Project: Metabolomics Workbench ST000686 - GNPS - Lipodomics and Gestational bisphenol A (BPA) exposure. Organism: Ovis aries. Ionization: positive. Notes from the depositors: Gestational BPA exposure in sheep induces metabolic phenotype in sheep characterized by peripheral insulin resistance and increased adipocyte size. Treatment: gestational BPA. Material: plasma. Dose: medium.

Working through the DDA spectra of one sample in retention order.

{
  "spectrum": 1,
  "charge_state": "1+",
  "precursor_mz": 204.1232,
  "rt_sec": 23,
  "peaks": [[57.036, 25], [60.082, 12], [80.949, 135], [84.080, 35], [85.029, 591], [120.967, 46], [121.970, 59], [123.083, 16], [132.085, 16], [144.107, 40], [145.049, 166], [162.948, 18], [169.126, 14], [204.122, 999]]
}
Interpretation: Composition C9H18NO4+; not identified further. Estimated probability 1.00.
Fragment ions: 84.080 C5H10N+; 85.029 C4H5O2+; 145.049 C6H9O4+ (C3H9N lost); 204.122 C9H18NO4+ precursor

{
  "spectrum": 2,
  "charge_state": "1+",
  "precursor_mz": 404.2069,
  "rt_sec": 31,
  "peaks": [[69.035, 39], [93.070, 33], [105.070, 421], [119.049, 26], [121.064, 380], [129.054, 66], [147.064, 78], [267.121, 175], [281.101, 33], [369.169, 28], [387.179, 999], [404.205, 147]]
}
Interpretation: Likely formula C22H26O6 ([M+NH4]+, ion C22H30NO6+). Estimated probability 0.99.
Possible structures for C22H26O6 [M+NH4]+ (probability): Cc1ccc(C2OC3COC(c4ccc(C)cc4)OC3C(C(O)CO)O2)cc1 (0.47); Cc1cccc(C2OC3COC(c4cccc(C)c4)OC3C(C(O)CO)O2)c1 (0.06); Cc1ccccc1C1OC2COC(c3ccccc3C)OC2C(C(O)CO)O1 (0.05); Cc1ccc(C2OCC(C3OC(c4ccc(C)cc4)OC3C(O)CO)O2)cc1 (0.04); other (0.38)
Fragment ions: 105.070 C8H9+; 121.064 C8H9O+; 129.054 C6H9O3+; 147.064 C6H11O4+; 267.121 C14H19O5+; 387.179 C22H27O6+ (NH3 lost); 404.205 C22H30NO6+ precursor

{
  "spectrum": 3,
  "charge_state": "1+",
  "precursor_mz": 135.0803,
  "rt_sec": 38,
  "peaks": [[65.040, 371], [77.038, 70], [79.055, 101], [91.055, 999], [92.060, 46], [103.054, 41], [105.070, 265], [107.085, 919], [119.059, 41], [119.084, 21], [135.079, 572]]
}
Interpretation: Likely formula C9H10O ([M+H]+, ion C9H11O+). Likely class: Benzene and substituted derivatives. Estimated probability 0.97.
Possible structures for C9H10O [M+H]+ (probability): 3,4-Dimethylbenzaldehyde, Cc1ccc(C=O)cc1C (0.10); 2,4-Dimethylbenzaldehyde, Cc1ccc(C=O)c(C)c1 (0.10); other (0.80)
Fragment ions: 77.038 C6H5+ (C3H6O lost); 91.055 C7H7+ (C2H4O lost); 103.054 C8H7+ (CH4O lost); 105.070 C8H9+ (CH2O lost); 107.085 C8H11+ (CO lost); 135.079 C9H11O+ precursor

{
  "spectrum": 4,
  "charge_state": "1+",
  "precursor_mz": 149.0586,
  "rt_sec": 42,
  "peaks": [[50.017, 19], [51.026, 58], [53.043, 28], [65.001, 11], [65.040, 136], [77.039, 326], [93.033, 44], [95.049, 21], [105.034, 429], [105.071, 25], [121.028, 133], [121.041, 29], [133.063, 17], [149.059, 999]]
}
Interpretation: Composition C9H9O2+; not identified further. Estimated probability 1.00.
Possible structures (probability): 2-Hydroxyethyl benzoate, O=C(OCCO)c1ccccc1 as [M+H-H2O]+ (0.39); 2-phenyl-1,3-dioxolan-2-ol, OC1(c2ccccc2)OCCO1 as [M+H-H2O]+ (0.06); Vinyl benzoate, C=COC(=O)c1ccccc1 as [M+H]+ (0.06); Cinnamic acid, O=C(O)C=Cc1ccccc1 as [M+H]+ (0.04); other (0.45)
Fragment ions: 77.039 C6H5+ (C3H4O2 lost); 93.033 C6H5O+ (C3H4O lost); 95.049 C6H7O+ (C3H2O lost); 105.034 C7H5O+ (C2H4O lost); 121.028 C7H5O2+ (C2H4 lost); 149.059 C9H9O2+ precursor

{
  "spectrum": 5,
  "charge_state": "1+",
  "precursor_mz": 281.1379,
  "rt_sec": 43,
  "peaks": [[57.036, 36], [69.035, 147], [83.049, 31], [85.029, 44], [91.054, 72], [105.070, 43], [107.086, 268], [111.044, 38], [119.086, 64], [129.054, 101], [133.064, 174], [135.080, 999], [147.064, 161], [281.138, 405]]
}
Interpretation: Composition C15H21O5+; not identified further. Estimated probability 0.99.
Fragment ions: 85.029 C4H5O2+; 91.054 C7H7+; 105.070 C8H9+; 107.086 C8H11+; 119.086 C9H11+; 129.054 C6H9O3+; 133.064 C9H9O+; 135.080 C9H11O+; 147.064 C6H11O4+; 281.138 C15H21O5+ precursor

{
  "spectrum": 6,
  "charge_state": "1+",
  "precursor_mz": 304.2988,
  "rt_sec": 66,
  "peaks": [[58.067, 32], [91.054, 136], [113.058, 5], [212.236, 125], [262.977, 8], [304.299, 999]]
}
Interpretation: Benzododecinium, CCCCCCCCCCCC[N+](C)(C)Cc1ccccc1 or a close isomer (C21H38N, [M]+). Likely class: Benzene and substituted derivatives. Estimated probability 0.96.
Possible structures for C21H38N [M]+ (probability): Benzododecinium, CCCCCCCCCCCC[N+](C)(C)Cc1ccccc1 (0.96); other (0.04)
Fragment ions: 91.054 C7H7+; 212.236 C14H30N+ (C7H8 lost); 304.299 C21H38N+ precursor

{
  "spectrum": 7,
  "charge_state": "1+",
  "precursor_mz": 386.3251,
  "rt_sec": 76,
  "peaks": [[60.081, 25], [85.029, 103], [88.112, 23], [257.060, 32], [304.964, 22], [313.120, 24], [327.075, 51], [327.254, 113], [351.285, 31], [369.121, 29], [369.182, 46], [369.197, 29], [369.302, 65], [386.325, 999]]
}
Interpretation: Lipid: CAR 15:0 (C22H43NO4, [M+H]+). The spectrum gives chain length, not branching or attachment site.
Fragment ions: 60.081 C3H10N+; 85.029 C4H5O2+; 88.112 C5H14N+; 327.254 C19H35O4+ (C3H9N lost); 386.325 C22H44NO4+ precursor

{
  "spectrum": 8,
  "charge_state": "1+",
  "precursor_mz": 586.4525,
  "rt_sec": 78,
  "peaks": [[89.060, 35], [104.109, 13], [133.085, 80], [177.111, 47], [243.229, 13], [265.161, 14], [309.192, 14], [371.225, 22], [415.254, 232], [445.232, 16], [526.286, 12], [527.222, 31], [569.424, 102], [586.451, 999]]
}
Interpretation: Likely formula C29H60O10 ([M+NH4]+, ion C29H64NO10+). Likely class: Organooxygen compounds. Estimated probability 0.94.
Possible structures for C29H60O10 [M+NH4]+ (probability): CCCCCCCCCCCOCCOCCOCCOCCOCCOCCOCCOCCOCCO (0.24); CCCCCCCCCC(C)OCCOCCOCCOCCOCCOCCOCCOCCOCCO (in silico) (0.05); other (0.71)
Fragment ions: 89.060 C4H9O2+; 133.085 C6H13O3+; 177.111 C8H17O4+; 371.225 C16H35O9+; 415.254 C18H39O10+; 569.424 C29H61O10+ (NH3 lost); 586.451 C29H64NO10+ precursor

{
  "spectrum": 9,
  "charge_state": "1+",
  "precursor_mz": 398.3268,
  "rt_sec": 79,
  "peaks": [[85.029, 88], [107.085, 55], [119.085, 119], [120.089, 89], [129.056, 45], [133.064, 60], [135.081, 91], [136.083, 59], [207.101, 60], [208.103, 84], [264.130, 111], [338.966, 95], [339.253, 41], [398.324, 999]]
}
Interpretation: Lipid: CAR 16:1 (C23H43NO4, [M+H]+).
Fragment ions: 85.029 C4H5O2+; 107.085 C8H11+; 119.085 C9H11+; 129.056 C9H7N+•; 133.064 C9H9O+; 135.081 C9H11O+; 207.101 C12H15O3+; 339.253 C20H35O4+ (C3H9N lost); 398.324 C23H44NO4+ precursor

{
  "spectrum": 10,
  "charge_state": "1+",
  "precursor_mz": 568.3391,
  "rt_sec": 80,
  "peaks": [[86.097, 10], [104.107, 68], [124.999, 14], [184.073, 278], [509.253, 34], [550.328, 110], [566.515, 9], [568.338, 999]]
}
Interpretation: Fragments are those of a lysophosphatidylcholine. Mass fits LPC 22:6, C30H50NO7P, as [M+H]+. The chain is known only by its carbons and double bonds.
Fragment ions: 104.107 C5H14NO+; 124.999 C2H6O4P+; 184.073 C5H15NO4P+; 550.328 C30H49NO6P+ (H2O lost); 568.338 C30H51NO7P+ precursor

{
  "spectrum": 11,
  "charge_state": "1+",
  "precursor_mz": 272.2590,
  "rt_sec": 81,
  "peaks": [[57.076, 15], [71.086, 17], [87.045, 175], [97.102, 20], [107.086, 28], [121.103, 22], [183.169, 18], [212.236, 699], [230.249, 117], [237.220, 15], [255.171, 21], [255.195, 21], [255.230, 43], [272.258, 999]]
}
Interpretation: Likely formula C16H33NO2 ([M+H]+, ion C16H34NO2+). Estimated probability 0.96.
Possible structures for C16H33NO2 [M+H]+ (probability): CCCCCCCCCCCCNCCOC(C)=O (in silico) (0.13); other (0.87)
Fragment ions: 87.045 C4H7O2+; 212.236 C14H30N+ (C2H4O2 lost); 255.230 C16H31O2+ (NH3 lost); 272.258 C16H34NO2+ precursor

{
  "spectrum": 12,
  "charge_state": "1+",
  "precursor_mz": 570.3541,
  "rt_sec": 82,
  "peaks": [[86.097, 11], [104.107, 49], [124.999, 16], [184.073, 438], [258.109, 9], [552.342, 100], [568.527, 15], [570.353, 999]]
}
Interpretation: LPC 22:5, C30H52NO7P, [M+H]+; lysophosphatidylcholine by its class-specific fragments.
Fragment ions: 104.107 C5H14NO+; 184.073 C5H15NO4P+; 552.342 C30H51NO6P+ (H2O lost); 570.353 C30H53NO7P+ precursor
